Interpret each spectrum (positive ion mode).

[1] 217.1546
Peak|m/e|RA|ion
1|70.065|10|C4H8N+ (loss of C6H13NO3)
2|71.049|9|C4H7O+ (loss of C6H14N2O2)
3|72.081|100|C4H10N+ (loss of C6H11NO3)
4|74.060|9|C3H8NO+ (loss of C7H13NO2)
5|84.081|92|C5H10N+ (loss of C5H11NO3)
6|86.097|20|C5H12N+ (loss of C5H9NO3)
7|116.071|29|C5H10NO2+ (loss of C5H11NO)
8|128.107|15|C7H14NO+ (loss of C3H7NO2)
9|129.102|89|C6H13N2O+ (loss of C4H8O2)
10|130.086|45|C6H12NO2+ (loss of C4H9NO)
11|147.113|28|C6H15N2O2+ (loss of C4H6O)
12|154.123|15|C9H16NO+ (loss of CH5NO2)
13|181.134|9|C10H17N2O+ (loss of 2 H2O)
14|217.155|39|C10H21N2O3+ (precursor)
Result: Composition C10H21N2O3+; not identified further. Estimated probability 1.00. RT = 0.4 min

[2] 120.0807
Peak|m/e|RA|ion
1|77.039|2|
2|91.054|24|C7H7+ (loss of CH3N)
3|93.070|42|C7H9+ (loss of HCN)
4|95.049|14|
5|103.054|53|C8H7+ (loss of NH3)
6|105.045|1|
7|120.081|100|C8H10N+ (precursor)
Result: Composition C8H10N+; not identified further. Estimated probability 1.00. RT = 0.4 min

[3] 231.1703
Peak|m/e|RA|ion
1|57.070|3|
2|69.070|4|
3|72.081|19|C4H10N+ (loss of C7H13NO3)
4|84.081|10|C5H10N+ (loss of C6H13NO3)
5|86.097|100|C5H12N+ (loss of C6H11NO3)
6|87.100|2|
7|100.076|25|C5H10NO+ (loss of C6H13NO2)
8|128.107|3|
9|129.102|8|C6H13N2O+ (loss of C5H10O2)
10|130.086|4|C6H12NO2+ (loss of C5H11NO)
11|132.102|22|C6H14NO2+ (loss of C5H9NO)
12|147.113|3|
13|231.171|8|C11H23N2O3+ (precursor)
Result: Likely formula C11H22N2O3 ([M+H]+, ion C11H23N2O3+). Estimated probability 0.95. RT = 0.4 min.
Structure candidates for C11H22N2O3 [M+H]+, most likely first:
  2-(5-aminopentanoylamino)-4-methylpentanoic acid, CC(C)CC(NC(=O)CCCCN)C(=O)O 0.10
  3-methyl-2-[4-(methylamino)butanoylamino]pentanoic acid, CCC(C)C(NC(=O)CCCNC)C(=O)O 0.06
  4-methyl-2-[4-(methylamino)butanoylamino]pentanoic acid, CNCCCC(=O)NC(CC(C)C)C(=O)O 0.03
  not listed 0.81

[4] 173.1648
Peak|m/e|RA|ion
1|69.070|3|
2|71.049|7|C4H7O+ (loss of C5H14N2)
3|86.096|100|C5H12N+ (loss of C4H9NO)
4|87.100|3|
5|88.076|2|
6|100.076|9|C5H10NO+ (loss of C4H11N)
7|103.123|7|C5H15N2+ (loss of C4H6O)
8|156.138|40|C9H18NO+ (loss of NH3)
9|173.165|43|C9H21N2O+ (precursor)
Result: Composition C9H21N2O+; not identified further. Class: Carboximidic acids and derivatives. Estimated probability 1.00. RT = 0.4 min

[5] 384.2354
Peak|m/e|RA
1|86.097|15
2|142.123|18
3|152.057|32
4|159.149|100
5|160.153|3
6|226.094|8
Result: Not annotated. RT = 0.4 min

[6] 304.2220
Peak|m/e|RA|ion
1|84.081|6|
2|86.097|55|
3|140.107|12|C8H14NO+ (loss of C6H16N2O3)
4|143.118|9|
5|156.150|4|
6|157.134|73|C8H17N2O+ (loss of C6H13NO3)
7|174.160|100|C8H20N3O+ (loss of C6H10O3)
8|175.164|5|
9|184.144|6|C9H18N3O+ (loss of C5H12O3)
10|187.144|4|
11|209.129|4|
12|251.175|10|
13|286.212|21|C14H28N3O3+ (loss of H2O)
14|304.223|13|C14H30N3O4+ (precursor)
Result: C14H29N3O4, [M+H]+: CC(C)(CO)C(O)C(=O)NCCC(=O)NCCCCCN or an isomer (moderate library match). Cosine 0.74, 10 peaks. RT = 0.4 min

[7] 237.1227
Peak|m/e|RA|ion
1|81.034|19|C5H5O+ (loss of C7H12N2O2)
2|84.081|10|C5H10N+ (loss of C7H7NO3)
3|120.081|100|C8H10N+ (loss of C4H7NO3)
4|121.065|75|C8H9O+ (loss of C4H8N2O2)
5|138.091|19|C8H12NO+ (loss of C4H5NO2)
6|146.060|11|C9H8NO+ (loss of C3H9NO2)
7|148.112|17|C10H14N+ (loss of C2H3NO3)
8|172.097|20|C8H14NO3+ (loss of C4H3N)
9|175.123|16|C11H15N2+ (loss of CH2O3)
10|192.066|12|C10H10NO3+ (loss of C2H7N)
11|192.102|12|C11H14NO2+ (loss of CH3NO)
12|195.113|15|C10H15N2O2+ (loss of C2H2O)
13|220.096|15|C12H14NO3+ (loss of NH3)
14|237.125|48|C12H17N2O3+ (precursor)
Result: Likely formula C12H16N2O3 ([M+H]+, ion C12H17N2O3+). Estimated probability 0.82. RT = 0.5 min

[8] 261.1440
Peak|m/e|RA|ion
1|83.061|11|C4H7N2+ (loss of C7H14O5)
2|84.045|25|C4H6NO+ (loss of C7H15NO4)
3|84.081|71|C5H10N+ (loss of C6H11NO5)
4|86.097|100|C5H12N+ (loss of C6H9NO5)
5|129.066|11|C5H9N2O2+ (loss of C6H12O3)
6|129.102|16|C6H13N2O+ (loss of C5H8O4)
7|132.102|32|C6H14NO2+ (loss of C5H7NO3)
8|143.118|28|C7H15N2O+ (loss of C4H6O4)
9|147.113|11|C6H15N2O2+ (loss of C5H6O3)
10|157.134|9|C8H17N2O+ (loss of C3H4O4)
11|197.128|29|C10H17N2O2+ (loss of CH2O2 + H2O)
12|214.144|10|
13|242.150|18|
14|243.133|11|C11H19N2O4+ (loss of H2O)
Result: Likely formula C11H20N2O5 ([M+H]+, ion C11H21N2O5+). Estimated probability 0.94. RT = 0.5 min.
Structure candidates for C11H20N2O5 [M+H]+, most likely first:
  gamma-Glu-Ile, CCC(C)C(NC(=O)CCC(N)C(=O)O)C(=O)O 0.07
  gamma-Glutamylleucine, CC(C)CC(NC(=O)CCC(N)C(=O)O)C(=O)O 0.04
  not listed 0.89

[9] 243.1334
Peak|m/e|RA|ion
1|84.081|59|C5H10N+ (loss of C6H9NO4)
2|86.096|53|C5H12N+ (loss of C6H7NO4)
3|98.096|34|C6H12N+ (loss of C5H7NO4)
4|100.076|56|C5H10NO+ (loss of C6H9NO3)
5|100.112|40|C6H14N+ (loss of C5H5NO4)
6|114.091|26|C6H12NO+ (loss of C5H7NO3)
7|120.081|26|C8H10N+ (loss of C3H9NO4)
8|127.050|30|C5H7N2O2+ (loss of C6H12O2)
9|179.118|33|C10H15N2O+ (loss of CH2O2 + H2O)
10|197.128|88|C10H17N2O2+ (loss of CH2O2)
11|207.113|28|C11H15N2O2+ (loss of 2 H2O)
12|215.139|26|C10H19N2O3+ (loss of CO)
13|225.124|45|C11H17N2O3+ (loss of H2O)
14|243.133|100|C11H19N2O4+ (precursor)
Result: Likely formula C11H18N2O4 ([M+H]+, ion C11H19N2O4+). Estimated probability 0.91. RT = 0.5 min

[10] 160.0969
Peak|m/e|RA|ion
1|58.066|4|C3H8N+ (loss of C4H6O3)
2|71.049|6|C4H7O+ (loss of C3H7NO2)
3|72.081|6|C4H10N+ (loss of C3H4O3)
4|86.060|7|C4H8NO+ (loss of C3H6O2)
5|86.097|12|C5H12N+ (loss of C2H2O3)
6|90.055|18|C3H8NO2+ (loss of C4H6O)
7|100.076|100|C5H10NO+ (loss of C2H4O2)
8|101.060|3|
9|101.079|3|
10|105.039|5|
11|114.091|3|
12|114.128|3|
13|142.123|20|
14|143.126|4|
Result: Likely formula C7H13NO3 ([M+H]+, ion C7H14NO3+). Estimated probability 0.96. RT = 0.6 min

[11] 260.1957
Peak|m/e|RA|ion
1|70.065|23|C4H8N+ (loss of C8H18N2O3)
2|72.081|19|C4H10N+ (loss of C8H16N2O3)
3|84.081|100|C5H10N+ (loss of C7H16N2O3)
4|86.096|70|C5H12N+ (loss of C7H14N2O3)
5|100.076|13|C5H10NO+ (loss of C7H16N2O2)
6|114.091|13|C6H12NO+ (loss of C6H14N2O2)
7|129.102|35|C6H13N2O+ (loss of C6H13NO2)
8|130.086|32|C6H12NO2+ (loss of C6H14N2O)
9|132.102|14|C6H14NO2+ (loss of C6H12N2O)
10|145.134|18|C7H17N2O+ (loss of C5H9NO2)
11|147.113|30|C6H15N2O2+ (loss of C6H11NO)
12|214.119|15|
13|243.170|16|C12H23N2O3+ (loss of NH3)
14|260.197|31|C12H26N3O3+ (precursor)
Result: Best ion formula, uncertain: C12H26N3O3+. Estimated probability 0.53. RT = 0.3 min

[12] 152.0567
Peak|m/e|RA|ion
1|89.060|2|
2|109.051|1|C4H5N4+ (loss of HNCO)
3|110.035|4|C4H4N3O+ (loss of CH2N2)
4|128.045|2|
5|135.030|11|C5H3N4O+ (loss of NH3)
6|152.057|100|C5H6N5O+ (precursor)
Result: Composition C5H6N5O+; not identified further. Estimated probability 1.00. RT = 0.4 min

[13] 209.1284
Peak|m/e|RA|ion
1|69.070|4|
2|72.081|3|
3|80.050|18|C5H6N+ (loss of C6H11NO2)
4|84.081|81|C5H10N+ (loss of C6H7NO2)
5|86.096|100|C5H12N+ (loss of C6H5NO2)
6|87.044|4|
7|87.100|3|
8|103.039|3|
9|122.924|3|
10|124.923|4|
11|130.086|44|C6H12NO2+ (loss of C5H5N)
12|146.019|13|
13|164.107|6|C10H14NO+ (loss of CH3NO)
14|209.128|42|C11H17N2O2+ (precursor)
Result: Composition C11H17N2O2+; not identified further. Estimated probability 0.95. RT = 0.2 min

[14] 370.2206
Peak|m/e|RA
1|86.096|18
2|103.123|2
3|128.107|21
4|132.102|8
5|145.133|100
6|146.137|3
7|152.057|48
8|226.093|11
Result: Unassigned. RT = 0.4 min

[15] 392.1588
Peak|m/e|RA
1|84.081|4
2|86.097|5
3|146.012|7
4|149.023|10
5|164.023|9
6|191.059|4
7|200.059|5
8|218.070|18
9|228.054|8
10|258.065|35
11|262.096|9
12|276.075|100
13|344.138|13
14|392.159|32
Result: Unknown. RT = 0.6 min

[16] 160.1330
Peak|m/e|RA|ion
1|55.055|8|C4H7+ (loss of C4H11NO2)
2|59.050|1|
3|60.081|26|C3H10N+ (loss of C5H8O2)
4|83.049|6|C5H7O+ (loss of C3H11NO)
5|86.096|6|C5H12N+ (loss of C3H6O2)
6|101.060|44|C5H9O2+ (loss of C3H9N)
7|102.063|1|
8|142.123|3|C8H16NO+ (loss of H2O)
9|160.133|100|C8H18NO2+ (precursor)
Result: Composition C8H18NO2+; not identified further. Estimated probability 1.00. RT = 0.3 min

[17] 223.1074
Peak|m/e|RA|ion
1|84.081|7|C5H10N+ (loss of C6H5NO3)
2|86.097|7|C5H12N+ (loss of C6H3NO3)
3|90.055|8|C3H8NO2+ (loss of C8H7NO)
4|95.049|4|C6H7O+ (loss of C5H8N2O2)
5|120.081|100|C8H10N+ (loss of C3H5NO3)
6|137.107|7|C8H13N2+ (loss of C3H2O3)
7|165.055|12|C9H9O3+ (loss of C2H6N2)
8|166.086|18|C9H12NO2+ (loss of C2H3NO)
9|176.107|6|
10|177.102|8|C10H13N2O+ (loss of CH2O2)
11|178.086|5|C10H12NO2+ (loss of CH3NO)
12|178.122|4|
13|195.052|4|
14|223.108|12|C11H15N2O3+ (precursor)
Result: Likely formula C11H14N2O3 ([M+H]+, ion C11H15N2O3+). Estimated probability 1.00. RT = 0.6 min.
Structure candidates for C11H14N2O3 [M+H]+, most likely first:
  Glycyl-phenylalanine, NCC(=O)NC(Cc1ccccc1)C(=O)O 0.48
  not listed 0.52

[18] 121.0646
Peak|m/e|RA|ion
1|56.050|2|
2|72.081|3|
3|74.060|4|
4|85.084|1|
5|91.054|26|C7H7+ (loss of CH2O)
6|93.070|43|C7H9+ (loss of CO)
7|94.073|1|
8|95.049|15|C6H7O+ (loss of C2H2)
9|102.055|1|
10|103.054|32|C8H7+ (loss of H2O)
11|104.057|1|
12|105.045|2|
13|107.073|6|
14|121.065|100|C8H9O+ (precursor)
Result: Composition C8H9O+; not identified further. Estimated probability 1.00. RT = 0.3 min

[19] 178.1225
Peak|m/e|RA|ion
1|72.045|1|C3H6NO+ (loss of C8H10)
2|81.034|1|C5H5O+ (loss of C6H11N)
3|89.060|1|
4|100.076|19|C5H10NO+ (loss of C6H6)
5|107.073|2|
6|108.081|1|C7H10N+ (loss of C4H6O)
7|120.081|2|C8H10N+ (loss of C3H6O)
8|121.065|1|C8H9O+ (loss of C3H7N)
9|121.089|3|
10|132.081|1|C9H10N+ (loss of C2H6O)
11|135.104|1|
12|137.060|1|
13|160.076|3|
14|178.123|100|C11H16NO+ (precursor)
Result: Composition C11H16NO+; not identified further. May be an in-source fragment. Estimated probability 0.99. RT = 0.4 min

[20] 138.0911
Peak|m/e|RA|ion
1|91.054|2|
2|93.070|6|C7H9+ (loss of CH3NO)
3|94.065|3|
4|95.060|10|
5|103.054|2|
6|107.073|6|
7|109.076|5|
8|120.081|9|C8H10N+ (loss of H2O)
9|121.040|6|
10|121.065|88|C8H9O+ (loss of NH3)
11|122.068|5|
12|138.091|100|C8H12NO+ (precursor)
Result: Composition C8H12NO+; not identified further. Estimated probability 1.00. RT = 0.3 min

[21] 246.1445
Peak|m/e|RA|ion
1|69.070|24|C5H9+ (loss of C5H11N3O4)
2|70.065|26|C4H8N+ (loss of C6H12N2O4)
3|84.081|100|C5H10N+ (loss of C5H10N2O4)
4|86.097|95|C5H12N+ (loss of C5H8N2O4)
5|87.055|49|C3H7N2O+ (loss of C7H13NO3)
6|104.053|49|
7|116.071|74|C5H10NO2+ (loss of C5H10N2O2)
8|132.102|32|C6H14NO2+ (loss of C4H6N2O2)
9|141.102|66|C7H13N2O+ (loss of C3H7NO3)
10|143.118|33|C7H15N2O+ (loss of C3H5NO3)
11|166.086|95|C9H12NO2+ (loss of CH8N2O2)
12|187.108|51|C8H15N2O3+ (loss of C2H5NO)
13|212.092|88|
14|229.118|36|C10H17N2O4+ (loss of NH3)
Result: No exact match. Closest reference: aspartylleucine, CC(C)CC(NC(=O)C(N)CC(=O)O)C(=O)O ([M+H]+ 247.1288), shifted by -0.9840 (+HN -O). So [M+H]+ of C10H19N3O4. The scaffold is a hypothesis. RT = 0.5 min

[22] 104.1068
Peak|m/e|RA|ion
1|58.065|4|C3H8N+ (loss of C2H6O)
2|60.081|16|C3H10N+ (loss of C2H4O)
3|69.034|3|
4|69.070|6|C5H9+ (loss of H2O + NH3)
5|86.060|3|
6|86.096|90|C5H12N+ (loss of H2O)
7|87.044|13|
8|87.100|11|
9|104.107|100|C5H14NO+ (precursor)
Result: Composition C5H14NO+; not identified further. Estimated probability 1.00. RT = 0.3 min

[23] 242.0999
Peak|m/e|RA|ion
1|70.065|3|C4H8N+ (loss of C5H9NaO5)
2|83.061|3|
3|84.081|8|C5H10N+ (loss of C4H7NaO5)
4|86.097|5|C5H12N+ (loss of C4H5NaO5)
5|100.076|2|C5H10NO+ (loss of C4H7NaO4)
6|100.112|2|C6H14N+ (loss of C3H3NaO5)
7|110.071|2|
8|111.044|2|C6H7O2+ (loss of C3H10NNaO3)
9|112.037|11|C3H7NNaO2+ (loss of C6H10O3)
10|153.052|9|C6H10NaO3+ (loss of C3H7NO2)
11|197.128|4|
12|224.090|12|C9H15NNaO4+ (loss of H2O)
13|225.160|3|
14|242.100|100|C9H17NNaO5+ (precursor)
Result: Likely formula C9H17NO5 ([M+Na]+, ion C9H17NNaO5+). Estimated probability 0.94. RT = 0.5 min.
Structure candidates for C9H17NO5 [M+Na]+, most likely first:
  pantothenic acid, CC(C)(CO)C(O)C(=O)NCCC(=O)O 0.26
  not listed 0.74

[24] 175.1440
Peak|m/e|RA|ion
1|70.065|12|C4H8N+ (loss of C4H11NO2)
2|72.081|30|C4H10N+ (loss of C4H9NO2)
3|84.081|100|C5H10N+ (loss of C3H9NO2)
4|86.096|18|C5H12N+ (loss of C3H7NO2)
5|102.091|24|C5H12NO+ (loss of C3H7NO)
6|115.087|11|C5H11N2O+ (loss of C3H8O)
7|116.071|13|C5H10NO2+ (loss of C3H9N)
8|128.107|10|C7H14NO+ (loss of CH5NO)
9|130.086|17|C6H12NO2+ (loss of C2H7N)
10|140.107|49|C8H14NO+ (loss of H2O + NH3)
11|157.134|24|C8H17N2O+ (loss of H2O)
12|158.081|9|
13|158.118|27|C8H16NO2+ (loss of NH3)
14|175.144|20|C8H19N2O2+ (precursor)
Result: Likely formula C8H18N2O2 ([M+H]+, ion C8H19N2O2+). Estimated probability 0.77. RT = 0.3 min

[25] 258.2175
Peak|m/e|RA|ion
1|70.065|5|C4H8N+ (loss of C9H20N2O2)
2|72.081|5|C4H10N+ (loss of C9H18N2O2)
3|75.056|7|C2H7N2O+ (loss of C11H21NO)
4|84.081|9|C5H10N+ (loss of C8H18N2O2)
5|86.096|5|C5H12N+ (loss of C8H16N2O2)
6|100.076|100|C5H10NO+ (loss of C8H18N2O)
7|114.091|45|C6H12NO+ (loss of C7H16N2O)
8|128.107|38|C7H14NO+ (loss of C6H14N2O)
9|142.123|10|C8H16NO+ (loss of C5H12N2O)
10|170.056|4|
11|194.079|4|
12|212.141|7|
13|241.191|6|C13H25N2O2+ (loss of NH3)
14|258.217|95|C13H28N3O2+ (precursor)
Result: Likely formula C13H27N3O2 ([M+H]+, ion C13H28N3O2+). Estimated probability 0.84. RT = 0.5 min.
Structure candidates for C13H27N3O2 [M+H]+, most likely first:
  CCCC(=O)NCCCCNCCCNC(C)=O (in silico) 0.12
  CCCC(=O)NCCCNCCCCNC(C)=O (in silico) 0.07
  not listed 0.81

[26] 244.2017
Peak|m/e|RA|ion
1|70.065|13|C4H8N+ (loss of C8H18N2O2)
2|72.081|4|C4H10N+ (loss of C8H16N2O2)
3|84.081|19|C5H10N+ (loss of C7H16N2O2)
4|86.096|5|C5H12N+ (loss of C7H14N2O2)
5|100.076|100|C5H10NO+ (loss of C7H16N2O)
6|114.091|72|C6H12NO+ (loss of C6H14N2O)
7|116.071|6|C5H10NO2+ (loss of C7H16N2)
8|120.081|5|C8H10N+ (loss of C4H16N2O2)
9|128.107|16|C7H14NO+ (loss of C5H12N2O)
10|190.098|5|
11|198.124|34|
12|208.109|5|
13|227.175|7|C12H23N2O2+ (loss of NH3)
14|244.202|100|C12H26N3O2+ (precursor)
Result: Composition C12H26N3O2+; not identified further. Estimated probability 1.00. RT = 0.4 min

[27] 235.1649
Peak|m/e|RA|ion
1|81.034|9|C5H5O+ (loss of C5H18N2O3)
2|84.081|68|C5H10N+ (loss of C5H13NO4)
3|86.096|59|C5H12N+ (loss of C5H11NO4)
4|103.123|9|C5H15N2+ (loss of C5H8O4)
5|104.107|100|C5H14NO+ (loss of C5H9NO3)
6|158.118|3|
7|164.107|24|C10H14NO+ (loss of H9NO3)
8|181.133|7|C10H17N2O+ (loss of 3 H2O)
9|182.117|17|C10H16NO2+ (loss of 2 H2O + NH3)
10|199.144|14|C10H19N2O2+ (loss of 2 H2O)
11|200.128|8|C10H18NO3+ (loss of H2O + NH3)
12|217.155|9|C10H21N2O3+ (loss of H2O)
13|218.139|5|C10H20NO4+ (loss of NH3)
14|235.165|19|C10H23N2O4+ (precursor)
Result: Likely formula C10H22N2O4 ([M+H]+, ion C10H23N2O4+). Estimated probability 0.92. RT = 0.3 min

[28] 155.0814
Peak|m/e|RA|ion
1|58.066|3|
2|95.060|100|C5H7N2+ (loss of C2H4O2)
3|96.064|9|
4|110.071|10|
5|112.076|5|C6H10NO+ (loss of HNCO)
6|112.087|27|
7|113.090|2|
8|126.055|3|
9|136.087|18|
10|137.071|19|C7H9N2O+ (loss of H2O)
11|137.090|3|
12|155.081|8|C7H11N2O2+ (precursor)
Result: Likely formula C7H10N2O2 ([M+H]+, ion C7H11N2O2+). Estimated probability 0.96. RT = 0.4 min

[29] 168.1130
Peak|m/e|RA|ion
1|57.034|2|C3H5O+ (loss of C5H9N3)
2|95.060|100|C5H7N2+ (*CCc1c[nH]cn1)
3|96.063|3|
4|109.076|12|C6H9N2+ (loss of C2H5NO)
5|112.087|36|C5H10N3+ (*NCCc1c[nH]cn1)
6|126.102|3|C6H12N3+ (loss of C2H2O)
7|150.055|2|
8|150.103|22|C8H12N3+ (loss of H2O)
9|168.113|40|C8H14N3O+ (precursor)
Result: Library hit: CCC(=O)NCCc1c[nH]cn1; C8H13N3O; [M+H]+. RT = 0.3 min

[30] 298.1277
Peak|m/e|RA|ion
1|86.096|41|C5H12N+
2|91.054|17|C7H7+
3|103.123|32|
4|120.081|53|C8H10N+ (loss of C6H10O6)
5|131.058|17|
6|132.081|21|C9H10N+ (loss of C5H10O6)
7|152.057|23|
8|198.091|17|C13H12NO+ (loss of CH8O5)
9|216.102|17|C13H14NO2+ (loss of CH6O4)
10|224.078|18|
11|234.112|100|C13H16NO3+ (loss of CH2O2 + H2O)
12|262.107|91|C14H16NO4+ (loss of 2 H2O)
13|271.074|18|
14|280.118|83|C14H18NO5+ (loss of H2O)
Result: Likely formula C14H19NO6 ([M+H]+, ion C14H20NO6+). Estimated probability 0.92. RT = 0.5 min.
Structure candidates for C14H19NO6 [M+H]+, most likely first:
  O=C(O)C(Cc1ccccc1)NCC1(O)OCC(O)C1O 0.24
  O=C(O)C(Cc1ccccc1)NCC(=O)C(O)C(O)CO 0.19
  not listed 0.57

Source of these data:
Organism or sample type: Homo sapiens
MS platform: Q Exactive
Study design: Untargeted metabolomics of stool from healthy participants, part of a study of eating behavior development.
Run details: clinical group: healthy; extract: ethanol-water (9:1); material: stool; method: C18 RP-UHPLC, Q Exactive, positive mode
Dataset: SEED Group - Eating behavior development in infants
Tags: Metabolomics
